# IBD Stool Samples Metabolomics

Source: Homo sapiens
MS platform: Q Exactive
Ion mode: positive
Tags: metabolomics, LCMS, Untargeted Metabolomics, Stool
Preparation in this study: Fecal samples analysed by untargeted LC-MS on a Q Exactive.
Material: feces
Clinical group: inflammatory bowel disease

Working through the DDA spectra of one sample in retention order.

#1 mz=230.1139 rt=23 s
70.0655 <20> "C4H8N+ loss of C5H8N2O4"
72.0811 <10> "C4H10N+ loss of C5H6N2O4"
81.0337 <9> "C5H5O+ loss of C4H11N3O3"
84.0809 <9> "C5H10N+ loss of C4H6N2O4"
86.0966 <14> "C5H12N+ loss of C4H4N2O4"
115.0869 <9> "C5H11N2O+ loss of C4H5NO3"
138.1030 <34> "C7H12N3+ loss of C2H4O4"
159.0765 <10> "C6H11N2O3+ loss of C3H5NO"
184.1086 <20> "C8H14N3O2+ loss of CH2O2"
230.1135 <100> "C9H16N3O4+ (precursor)"
Assignment: Ion C9H16N3O4+, likely [M+H]+ of C9H15N3O4; structure open.

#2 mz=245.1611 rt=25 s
70.0655 <44> "C4H8N+ loss of C6H13N3O3"
72.0811 <36> "C4H10N+ loss of C6H11N3O3"
84.0810 <33> "C5H10N+ loss of C5H11N3O3"
86.0966 <23> "C5H12N+ loss of C5H9N3O3"
114.0916 <40> "C6H12NO+ loss of C4H9N3O2"
116.0709 <18> "C5H10NO2+ loss of C5H11N3O"
158.0925 <26> "C6H12N3O2+ loss of C4H9NO"
175.1194 <25> "C6H15N4O2+ loss of C4H6O"
228.1343 <26> "C10H18N3O3+ loss of NH3"
245.1610 <100> "C10H21N4O3+ (precursor)"
Assignment: Ion C10H21N4O3+, likely [M+H]+ of C10H20N4O3; structure open. Class: Carboxylic acids and derivatives.
Chance of each structure for C10H20N4O3 [M+H]+: C4:0 N-Acyl Arginine, CCCC(=O)NC(CCCNC(=N)N)C(=O)O (in silico) 0.07; CC(C)C(=O)NC(CCCNC(=N)N)C(=O)O (in silico) 0.04; something else 0.89

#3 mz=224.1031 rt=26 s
84.0810 <10> "C5H10N+ loss of C5H4N2O3"
112.0508 <56> "C4H6N3O+ loss of C6H8O2"
113.0542 <4>
120.0811 <6> "C8H10N+ loss of C2H4N2O3"
122.0604 <6> "C7H8NO+ loss of C3H6N2O2"
155.9751 <8>
164.0822 <19> "C8H10N3O+ loss of C2H4O2"
200.9733 <5>
206.0928 <100> "C10H12N3O2+ loss of H2O"
207.0961 <11>
Assignment: Ion C10H14N3O3+, likely [M+H]+ of C10H13N3O3; structure open.
